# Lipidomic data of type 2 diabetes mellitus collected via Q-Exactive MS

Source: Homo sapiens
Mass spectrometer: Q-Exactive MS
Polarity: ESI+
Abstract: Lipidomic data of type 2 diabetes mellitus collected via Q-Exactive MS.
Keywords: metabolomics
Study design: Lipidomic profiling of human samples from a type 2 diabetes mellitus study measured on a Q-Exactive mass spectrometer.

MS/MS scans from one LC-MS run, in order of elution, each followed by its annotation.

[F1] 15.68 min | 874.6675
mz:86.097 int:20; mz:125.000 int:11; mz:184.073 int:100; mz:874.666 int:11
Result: Ion C52H93NO7P+, likely [M+H]+ of C52H92NO7P; structure open. Class: Glycerophospholipids.
Peaks: m/z 86.097 C5H12N+ | m/z 125.000 C2H6O4P+ | m/z 184.073 C5H15NO4P+ | m/z 874.666 C52H93NO7P+ (precursor)

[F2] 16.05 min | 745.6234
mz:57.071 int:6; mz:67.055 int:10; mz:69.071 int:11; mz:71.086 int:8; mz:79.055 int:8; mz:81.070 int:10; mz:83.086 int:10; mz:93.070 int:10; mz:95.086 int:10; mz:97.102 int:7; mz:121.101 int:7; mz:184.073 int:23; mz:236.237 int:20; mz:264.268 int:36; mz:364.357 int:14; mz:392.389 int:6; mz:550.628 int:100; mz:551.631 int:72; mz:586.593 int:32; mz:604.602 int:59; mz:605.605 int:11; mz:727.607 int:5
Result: The ion is C42H86N2O6P+. Class: Organic phosphoric acids and derivatives.
Peaks: m/z 57.071 C4H9+ | m/z 67.055 C5H7+ | m/z 69.071 C5H9+ | m/z 71.086 C5H11+ | m/z 79.055 C6H7+ | m/z 81.070 C6H9+ | m/z 83.086 C6H11+ | m/z 93.070 C7H9+ | m/z 95.086 C7H11+ | m/z 97.102 C7H13+ | m/z 121.101 C9H13+ | m/z 184.073 C5H15NO4P+ | m/z 236.237 C16H30N+ | m/z 264.268 C18H34N+ | m/z 392.389 C26H50NO+ | m/z 550.628 C38H80N+ | m/z 586.593 C40H76NO+

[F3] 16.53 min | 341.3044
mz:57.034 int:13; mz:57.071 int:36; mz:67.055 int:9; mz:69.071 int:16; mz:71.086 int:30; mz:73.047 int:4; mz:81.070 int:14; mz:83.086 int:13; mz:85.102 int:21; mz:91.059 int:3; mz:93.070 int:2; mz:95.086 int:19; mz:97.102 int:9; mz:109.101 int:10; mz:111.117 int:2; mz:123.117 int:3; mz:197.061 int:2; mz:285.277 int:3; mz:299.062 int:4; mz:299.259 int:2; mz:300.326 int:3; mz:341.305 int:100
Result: [M+H-H2O]+ of MG 18:0, C21H42O4.
Peaks: m/z 57.034 C3H5O+ | m/z 57.071 C4H9+ | m/z 67.055 C5H7+ | m/z 69.071 C5H9+ | m/z 71.086 C5H11+ | m/z 81.070 C6H9+ | m/z 83.086 C6H11+ | m/z 85.102 C6H13+ | m/z 93.070 C7H9+ | m/z 95.086 C7H11+ | m/z 97.102 C7H13+ | m/z 109.101 C8H13+ | m/z 111.117 C8H15+ | m/z 123.117 C9H15+ | m/z 299.259 C18H35O3+ loss of C3H6 | m/z 341.305 C21H41O3+ (precursor)

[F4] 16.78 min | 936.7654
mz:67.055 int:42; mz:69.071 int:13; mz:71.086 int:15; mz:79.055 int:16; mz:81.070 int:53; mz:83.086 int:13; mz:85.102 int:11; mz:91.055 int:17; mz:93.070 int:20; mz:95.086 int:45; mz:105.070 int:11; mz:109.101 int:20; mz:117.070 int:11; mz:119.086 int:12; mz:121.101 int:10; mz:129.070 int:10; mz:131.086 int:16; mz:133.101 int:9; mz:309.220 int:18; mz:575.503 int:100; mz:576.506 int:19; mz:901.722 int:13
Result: The ion is C57H103NNaO7+. Another ion of the same compound would help confirm this.
Peaks: m/z 67.055 C5H7+ | m/z 69.071 C5H9+ | m/z 71.086 C5H11+ | m/z 79.055 C6H7+ | m/z 81.070 C6H9+ | m/z 83.086 C6H11+ | m/z 85.102 C6H13+ | m/z 91.055 C7H7+ | m/z 93.070 C7H9+ | m/z 95.086 C7H11+ | m/z 105.070 C8H9+ | m/z 109.101 C8H13+ | m/z 117.070 C9H9+ | m/z 119.086 C9H11+ | m/z 121.101 C9H13+ | m/z 129.070 C10H9+ | m/z 131.086 C10H11+ | m/z 133.101 C10H13+ | m/z 309.220 C20H30NaO+

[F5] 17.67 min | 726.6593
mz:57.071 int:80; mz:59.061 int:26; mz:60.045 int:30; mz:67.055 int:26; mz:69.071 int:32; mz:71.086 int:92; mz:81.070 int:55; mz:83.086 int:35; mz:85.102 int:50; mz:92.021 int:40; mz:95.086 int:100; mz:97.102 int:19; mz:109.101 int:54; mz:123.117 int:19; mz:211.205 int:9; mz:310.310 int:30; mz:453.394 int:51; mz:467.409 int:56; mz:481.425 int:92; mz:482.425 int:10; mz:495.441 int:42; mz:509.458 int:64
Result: The ion is C44H88NO6+. Class: Glycerolipids.
Peaks: m/z 57.071 C4H9+ | m/z 67.055 C5H7+ | m/z 69.071 C5H9+ | m/z 71.086 C5H11+ | m/z 81.070 C6H9+ | m/z 83.086 C6H11+ | m/z 85.102 C6H13+ | m/z 95.086 C7H11+ | m/z 97.102 C7H13+ | m/z 109.101 C8H13+ | m/z 123.117 C9H15+ | m/z 453.394 C28H53O4+ | m/z 495.441 C31H59O4+ | m/z 509.458 C32H61O4+

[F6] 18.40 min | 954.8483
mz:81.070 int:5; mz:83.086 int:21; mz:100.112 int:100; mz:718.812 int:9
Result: The ion is C61H112NO6+. Class: Glycerolipids.
Peaks: m/z 81.070 C6H9+ | m/z 83.086 C6H11+

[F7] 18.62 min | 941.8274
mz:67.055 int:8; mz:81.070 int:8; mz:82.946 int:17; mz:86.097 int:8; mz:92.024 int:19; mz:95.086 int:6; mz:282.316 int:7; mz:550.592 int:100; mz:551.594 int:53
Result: The ion is C59H109N2O6+. Another ion of the same compound would help confirm this.
Peaks: m/z 67.055 C5H7+ | m/z 81.070 C6H9+ | m/z 86.097 C5H12N+ | m/z 95.086 C7H11+ | m/z 282.316 C19H40N+ | m/z 550.592 C37H76NO+

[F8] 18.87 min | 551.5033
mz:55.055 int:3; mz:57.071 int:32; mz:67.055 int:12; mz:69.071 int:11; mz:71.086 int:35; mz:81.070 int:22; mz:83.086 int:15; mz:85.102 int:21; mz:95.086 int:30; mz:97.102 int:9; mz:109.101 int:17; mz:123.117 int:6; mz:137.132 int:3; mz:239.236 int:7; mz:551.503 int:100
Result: The ion is C35H67O4+. Class: Glycerolipids.
Peaks: m/z 55.055 C4H7+ | m/z 57.071 C4H9+ | m/z 67.055 C5H7+ | m/z 69.071 C5H9+ | m/z 71.086 C5H11+ | m/z 81.070 C6H9+ | m/z 83.086 C6H11+ | m/z 85.102 C6H13+ | m/z 95.086 C7H11+ | m/z 97.102 C7H13+ | m/z 109.101 C8H13+ | m/z 123.117 C9H15+ | m/z 137.132 C10H17+ | m/z 551.503 C35H67O4+ (precursor)

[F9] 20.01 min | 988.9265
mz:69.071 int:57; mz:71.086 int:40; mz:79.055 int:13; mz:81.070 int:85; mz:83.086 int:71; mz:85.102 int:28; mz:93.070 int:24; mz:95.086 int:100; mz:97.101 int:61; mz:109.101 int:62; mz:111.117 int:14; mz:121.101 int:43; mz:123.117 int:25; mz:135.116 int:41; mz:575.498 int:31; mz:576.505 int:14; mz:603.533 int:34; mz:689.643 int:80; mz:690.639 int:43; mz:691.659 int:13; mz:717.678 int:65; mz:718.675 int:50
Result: The ion is C63H122NO6+. Class: Glycerolipids.
Peaks: m/z 69.071 C5H9+ | m/z 71.086 C5H11+ | m/z 79.055 C6H7+ | m/z 81.070 C6H9+ | m/z 83.086 C6H11+ | m/z 85.102 C6H13+ | m/z 93.070 C7H9+ | m/z 95.086 C7H11+ | m/z 97.101 C7H13+ | m/z 109.101 C8H13+ | m/z 111.117 C8H15+ | m/z 121.101 C9H13+ | m/z 123.117 C9H15+ | m/z 135.116 C10H15+ | m/z 690.639 C44H84NO4+ | m/z 717.678 C47H89O4+

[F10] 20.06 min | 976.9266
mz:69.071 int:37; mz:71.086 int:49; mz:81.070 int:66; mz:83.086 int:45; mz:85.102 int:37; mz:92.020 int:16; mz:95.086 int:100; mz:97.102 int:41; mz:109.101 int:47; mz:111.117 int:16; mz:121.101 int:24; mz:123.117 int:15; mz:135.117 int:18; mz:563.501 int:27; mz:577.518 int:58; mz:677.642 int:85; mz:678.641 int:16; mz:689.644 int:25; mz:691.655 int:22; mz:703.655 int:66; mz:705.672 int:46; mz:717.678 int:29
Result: Best ion formula, uncertain: C62H122NO6+.
Peaks: m/z 69.071 C5H9+ | m/z 71.086 C5H11+ | m/z 81.070 C6H9+ | m/z 83.086 C6H11+ | m/z 85.102 C6H13+ | m/z 95.086 C7H11+ | m/z 97.102 C7H13+ | m/z 109.101 C8H13+ | m/z 111.117 C8H15+ | m/z 121.101 C9H13+ | m/z 123.117 C9H15+ | m/z 135.117 C10H15+ | m/z 678.641 C43H84NO4+ | m/z 689.644 C45H85O4+ | m/z 717.678 C47H89O4+
